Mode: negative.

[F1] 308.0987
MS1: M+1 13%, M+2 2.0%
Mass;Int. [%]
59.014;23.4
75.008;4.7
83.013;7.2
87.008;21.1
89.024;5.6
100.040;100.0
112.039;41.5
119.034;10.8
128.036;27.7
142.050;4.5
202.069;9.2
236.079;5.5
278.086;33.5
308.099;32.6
Likely formula C11H19NO9 ([M-H]-, ion C11H18NO9-). RT 343 s. Energy setting: 30.
Annotated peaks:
  m/z 308.099 C11H18NO9- precursor
  m/z 278.086 C10H16NO8- (loss of CH2O)
  m/z 236.079 C8H14NO7- (loss of C3H4O2)
  m/z 142.050 C6H8NO3-
  m/z 128.036 C5H6NO3-
  m/z 119.034 C4H7O4-
  m/z 112.039 C5H6NO2-
  m/z 100.040 C4H6NO2-
  m/z 89.024 C3H5O3-
  m/z 87.008 C3H3O3-
  m/z 83.013 C4H3O2-
  m/z 75.008 C2H3O3-
  m/z 59.014 C2H3O2-
Candidates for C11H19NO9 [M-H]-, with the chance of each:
  CC(=O)NC1C(OC(CO)C(=O)O)OC(CO)C(O)C1O (in silico): 15%
  CC(=O)N(C(CO)C(=O)O)C1OC(CO)C(O)C(O)C1O: 4%
  not listed: 81%

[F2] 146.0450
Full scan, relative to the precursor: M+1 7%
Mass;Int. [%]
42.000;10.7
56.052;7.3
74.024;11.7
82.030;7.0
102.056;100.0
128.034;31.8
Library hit: glutamic acid; C5H9NO4; [M-H]-; C(CC(N)C(=O)O)C(=O)O. RT 380 s. Energy setting: 30.
Annotated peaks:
  m/z 128.034 C5H6NO3- (loss of H2O)
  m/z 102.056 C4H8NO2- (loss of CO2)
  m/z 74.024 C2H4NO2- glycinate
  m/z 56.052 C3H6N- (loss of C2H2O4)
  m/z 42.000 CNO-

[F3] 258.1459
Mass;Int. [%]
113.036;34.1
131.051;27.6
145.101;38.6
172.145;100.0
Likely formula C11H21N3O4 ([M-H]-, ion C11H20N3O4-). RT 374 s. Energy setting: 30.
Annotated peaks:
  m/z 172.145 C8H18N3O- (loss of C3H2O3)
  m/z 131.051 C9H7O-
  m/z 113.036 C4H5N2O2-
Candidates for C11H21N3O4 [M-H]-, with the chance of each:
  CC(=O)NC(C)C(=O)NC(CCCCN)C(=O)O (in silico): 10%
  not listed: 90%

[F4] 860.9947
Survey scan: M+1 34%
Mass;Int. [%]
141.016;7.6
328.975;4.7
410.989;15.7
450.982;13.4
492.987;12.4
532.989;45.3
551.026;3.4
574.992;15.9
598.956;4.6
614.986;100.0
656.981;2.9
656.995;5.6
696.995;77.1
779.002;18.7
Not annotated. RT 359 s. Energy setting: 30.

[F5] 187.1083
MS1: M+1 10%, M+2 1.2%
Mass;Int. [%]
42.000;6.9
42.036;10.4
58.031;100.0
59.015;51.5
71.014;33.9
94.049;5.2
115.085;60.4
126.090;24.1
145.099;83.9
Composition C8H15N2O3-; not identified further. RT 344 s. Energy setting: 30.
Annotated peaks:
  m/z 145.099 C6H13N2O2- (loss of C2H2O)
  m/z 71.014 C3H3O2-
  m/z 59.015 C2H3O2-
  m/z 58.031 C2H4NO-
  m/z 42.036 C2H4N-
  m/z 42.000 CNO-

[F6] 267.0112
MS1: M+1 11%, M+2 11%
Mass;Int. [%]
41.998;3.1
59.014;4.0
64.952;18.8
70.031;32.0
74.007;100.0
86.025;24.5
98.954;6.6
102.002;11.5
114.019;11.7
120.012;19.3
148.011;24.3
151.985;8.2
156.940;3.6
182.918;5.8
Likely formula C7H12N2O5S2 ([M-H]-, ion C7H11N2O5S2-). RT 378 s. Energy setting: 30.
Annotated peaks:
  m/z 151.985 C3H6NO2S2-
  m/z 120.012 C3H6NO2S-
  m/z 114.019 C4H4NO3-
  m/z 102.002 C3H4NOS-
  m/z 86.025 C3H4NO2-
  m/z 74.007 C2H4NS-
  m/z 70.031 C3H4NO-
  m/z 64.952 HS2-
  m/z 59.014 C2H3O2-
Candidates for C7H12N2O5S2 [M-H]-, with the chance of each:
  NC(CSSCC(NC=O)C(=O)O)C(=O)O (in silico): 17%
  NC(CSSCC(N)(C=O)C(=O)O)C(=O)O: 5%
  NC(CSSC(C=O)C(N)C(=O)O)C(=O)O: 4%
  not listed: 74%

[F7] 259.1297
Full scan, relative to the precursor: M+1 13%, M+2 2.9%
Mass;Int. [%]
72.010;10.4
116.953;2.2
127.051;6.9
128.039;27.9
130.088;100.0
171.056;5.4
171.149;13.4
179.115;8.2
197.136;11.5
Likely formula C11H20N2O5 ([M-H]-, ion C11H19N2O5-). RT 339 s. Energy setting: 30.
Annotated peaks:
  m/z 171.149 C9H19N2O- (loss of C2O4)
  m/z 171.056 C10H7N2O- (loss of CH12O4)
  m/z 130.088 C6H12NO2-
  m/z 127.051 C5H7N2O2-
  m/z 72.010 C2H2NO2-
Candidates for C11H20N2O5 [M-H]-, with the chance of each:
  gamma-Glu-Ile, CCC(C)C(NC(=O)CCC(N)C(=O)O)C(=O)O: 9%
  gamma-Glutamylleucine, CC(C)CC(NC(=O)CCC(N)C(=O)O)C(=O)O: 8%
  not listed: 83%

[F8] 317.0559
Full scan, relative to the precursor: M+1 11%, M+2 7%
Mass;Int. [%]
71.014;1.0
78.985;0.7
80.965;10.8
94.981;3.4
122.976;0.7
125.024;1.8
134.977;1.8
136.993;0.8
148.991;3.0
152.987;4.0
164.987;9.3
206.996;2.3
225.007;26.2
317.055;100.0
Likely formula C9H18O10S ([M-H]-, ion C9H17O10S-). RT 349 s. Energy setting: 30.
Annotated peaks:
  m/z 317.055 C9H17O10S- precursor
  m/z 225.007 C6H9O7S- (loss of C3H8O3)
  m/z 206.996 C6H7O6S-
  m/z 164.987 C4H5O5S-
  m/z 152.987 C3H5O5S-
  m/z 148.991 C4H5O4S-
  m/z 134.977 C3H3O4S-
  m/z 125.024 C6H5O3-
  m/z 94.981 CH3O3S-
  m/z 80.965 HO3S-
Candidates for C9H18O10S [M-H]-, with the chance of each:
  O=S(=O)(O)CC1OC(OCC(O)CO)C(O)C(O)C1O: 44%
  O=S(=O)(O)CC1OC(OC(CO)CO)C(O)C(O)C1O: 19%
  not listed: 37%

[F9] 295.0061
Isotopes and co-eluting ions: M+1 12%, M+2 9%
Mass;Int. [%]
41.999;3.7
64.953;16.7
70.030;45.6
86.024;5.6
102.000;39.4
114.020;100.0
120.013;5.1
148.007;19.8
Likely formula C8H12N2O6S2 ([M-H]-, ion C8H11N2O6S2-). Class: Carboxylic acids and derivatives. RT 347 s. Energy setting: 30.
Annotated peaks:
  m/z 148.007 C4H6NO3S-
  m/z 120.013 C3H6NO2S-
  m/z 114.020 C4H4NO3-
  m/z 86.024 C3H4NO2-
  m/z 70.030 C3H4NO-
  m/z 64.953 HS2-
Candidates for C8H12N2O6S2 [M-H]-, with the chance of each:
  O=CNC(CSSCC(NC=O)C(=O)O)C(=O)O: 48%
  O=CNC(CSSCC(C=O)NC(=O)O)C(=O)O: 12%
  NC(CSSCC(C(=O)O)N(C=O)C=O)C(=O)O: 6%
  not listed: 34%

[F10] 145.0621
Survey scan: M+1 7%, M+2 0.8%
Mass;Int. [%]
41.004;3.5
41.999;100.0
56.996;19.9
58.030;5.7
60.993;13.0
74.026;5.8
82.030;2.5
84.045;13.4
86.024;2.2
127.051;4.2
C5H10N2O3, [M-H]-: Glutamine or an isomer (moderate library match). C(CC(N)C(=O)O)C(=N)O. RT 369 s. Energy setting: 30.
Annotated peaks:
  m/z 127.051 C5H7N2O2- (loss of H2O)
  m/z 84.045 C4H6NO- (loss of CH3NO2)
  m/z 74.026 C2H4NO2- (loss of C3H5NO)
  m/z 58.030 C2H4NO- (loss of C3H5NO2)
  m/z 41.999 CNO-
  m/z 41.004 C2HO-

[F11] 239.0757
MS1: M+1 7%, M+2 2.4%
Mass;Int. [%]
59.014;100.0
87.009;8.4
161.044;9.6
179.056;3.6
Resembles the [M+HCOO]- spectrum of myo-Inositol (OC1C(O)C(O)C(O)C(O)C1O, m/z 225.0616); the precursor differs by +CH2. That gives C7H14O6 ([M+HCOO]-). Suggests one more CH2 (methylated form or homolog). RT 382 s. Energy setting: 30.
Annotated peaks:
  m/z 179.056 C6H11O6- (loss of C2H4O2)
  m/z 161.044 C6H9O5- (loss of C2H6O3)
  m/z 87.009 C3H3O3-
  m/z 59.014 C2H3O2-

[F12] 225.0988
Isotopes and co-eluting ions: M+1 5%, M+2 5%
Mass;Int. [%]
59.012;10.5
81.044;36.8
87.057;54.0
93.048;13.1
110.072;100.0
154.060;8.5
Likely formula C9H14N4O3 ([M-H]-, ion C9H13N4O3-). RT 345 s. Energy setting: 30.
Annotated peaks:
  m/z 110.072 C5H8N3-
  m/z 87.057 C3H7N2O-
  m/z 81.044 C4H5N2-
Candidates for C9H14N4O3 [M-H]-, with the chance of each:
  Alanylhistidine, CC(N)C(=O)NC(Cc1cnc[nH]1)C(=O)O: 42%
  Carnosine, NCCC(=O)NC(Cc1cnc[nH]1)C(=O)O: 34%
  not listed: 24%

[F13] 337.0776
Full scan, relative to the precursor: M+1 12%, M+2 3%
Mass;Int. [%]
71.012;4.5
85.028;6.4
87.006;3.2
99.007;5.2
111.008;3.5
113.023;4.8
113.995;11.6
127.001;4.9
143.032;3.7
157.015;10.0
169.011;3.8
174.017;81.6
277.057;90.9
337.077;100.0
[M-H]- of C12H18O11. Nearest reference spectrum ascorbyl glucoside, O=C1OC(C(O)CO)C(O)=C1OC1OC(CO)C(O)C(O)C1O; the fit is partial, so an isomer is as likely. RT 348 s. Energy setting: 30.
Annotated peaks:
  m/z 337.077 C12H17O11- precursor
  m/z 277.057 C10H13O9- (loss of C2H4O2)
  m/z 157.015 C6H5O5-
  m/z 113.023 C5H5O3-
  m/z 99.007 C4H3O3-

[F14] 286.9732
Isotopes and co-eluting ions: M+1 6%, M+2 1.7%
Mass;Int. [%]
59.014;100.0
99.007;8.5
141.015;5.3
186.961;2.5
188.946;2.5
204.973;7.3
The ion is best explained as C6H7BrF3N4O-. RT 355 s. Energy setting: 30.
Annotated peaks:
  m/z 204.973 C4H6BrN4O- (loss of C2HF3)
  m/z 99.007 C2H2F3O-

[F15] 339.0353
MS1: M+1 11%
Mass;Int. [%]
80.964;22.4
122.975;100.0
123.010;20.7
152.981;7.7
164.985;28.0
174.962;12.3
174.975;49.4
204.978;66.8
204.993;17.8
Likely formula C9H18O10S ([M+Na-2H]-, ion C9H16NaO10S-). This ion alone may not settle the call. RT 350 s. Energy setting: 30.
Annotated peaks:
  m/z 204.978 C4H6NaO6S-
  m/z 123.010 C3H7O3S-
  m/z 122.975 C2H3O4S-
  m/z 80.964 HO3S-

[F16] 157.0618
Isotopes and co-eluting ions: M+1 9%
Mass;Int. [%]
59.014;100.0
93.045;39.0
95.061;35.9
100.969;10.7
Composition C6H9N2O3-; not identified further. RT 345 s. Energy setting: 30.
Annotated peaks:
  m/z 95.061 C5H7N2- (loss of CH2O3)
  m/z 93.045 C5H5N2- (loss of CH2O2 + H2O)
  m/z 59.014 C2H3O2- (loss of C4H6N2O)
Candidates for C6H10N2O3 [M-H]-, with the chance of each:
  5-hydroxyectoine, CC1=NC(C(=O)O)C(O)CN1: 26%
  5-hydroxyiminopiperidine-2-carboxylic acid, O=C(O)C1CCC(=NO)CN1: 9%
  2-(3-oxopiperazin-2-yl)acetic acid, O=C(O)CC1NCCNC1=O: 6%
  not listed: 59%

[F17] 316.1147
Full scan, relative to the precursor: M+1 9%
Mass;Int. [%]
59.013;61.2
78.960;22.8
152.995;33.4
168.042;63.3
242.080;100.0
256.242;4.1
Best structure, with high confidence: Glycero-3-phosphocholine, C[N+](C)(C)CCOP(=O)([O-])OCC(O)CO (C8H20NO6P, [M+CH3COO]-). RT 377 s. Energy setting: 30.
Annotated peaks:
  m/z 242.080 C7H17NO6P- (*[N+](C)(C)CCOP(=O)([O-])OCC(O)CO)
  m/z 168.042 C4H11NO4P-
  m/z 152.995 C3H6O5P- glycerophosphate minus water
  m/z 78.960 O3P- metaphosphate
  m/z 59.013 C2H3O2-
Candidates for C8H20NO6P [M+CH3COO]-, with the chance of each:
  Glycero-3-phosphocholine, C[N+](C)(C)CCOP(=O)([O-])OCC(O)CO: 99%
  not listed: 1%

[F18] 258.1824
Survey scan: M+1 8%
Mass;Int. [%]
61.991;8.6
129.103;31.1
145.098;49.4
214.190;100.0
Likely formula C12H25N3O3 ([M-H]-, ion C12H24N3O3-). RT 348 s. Energy setting: 30.
Annotated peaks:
  m/z 214.190 C11H24N3O- (loss of CO2)
  m/z 145.098 C6H13N2O2-
  m/z 129.103 C6H13N2O-
Candidates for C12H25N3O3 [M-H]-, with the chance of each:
  isoleucyl-lysine, CCC(C)C(N)C(=O)NC(CCCCN)C(=O)O: 19%
  leucyllysine, CC(C)CC(N)C(=O)NC(CCCCN)C(=O)O: 12%
  2-amino-6-(6-aminohexanoylamino)hexanoic acid, NCCCCCC(=O)NCCCCC(N)C(=O)O: 4%
  not listed: 65%

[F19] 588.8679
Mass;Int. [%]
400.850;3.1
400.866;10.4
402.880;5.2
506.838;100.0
No confident match or formula. RT 366 s. Energy setting: 30.

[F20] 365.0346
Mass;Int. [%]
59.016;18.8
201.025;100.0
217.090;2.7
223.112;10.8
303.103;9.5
Not annotated. RT 353 s. Energy setting: 30.

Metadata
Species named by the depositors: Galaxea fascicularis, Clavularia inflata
Acquired on: ABI Sciex 6600 TripleTOF
Study design: Two symbiotic corals, the stony coral Galaxea fascicularis and the soft coral Clavularia inflata, were exposed to acute heat stress (33 °C for 72 h) or kept at 27 °C. Whole holobiont metabolomes were compared to identify lineage-specific thermal responses.
Method: HILIC, negative mode
Material: whole coral holobiont
Treatment: control (27 °C)
Time: 72 h
Run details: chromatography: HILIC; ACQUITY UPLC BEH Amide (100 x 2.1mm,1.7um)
Study: Lineage-Specific Thermal Tolerance Mechanisms in Stony and Soft Corals: Insights from Photophysiology and Metabolomics
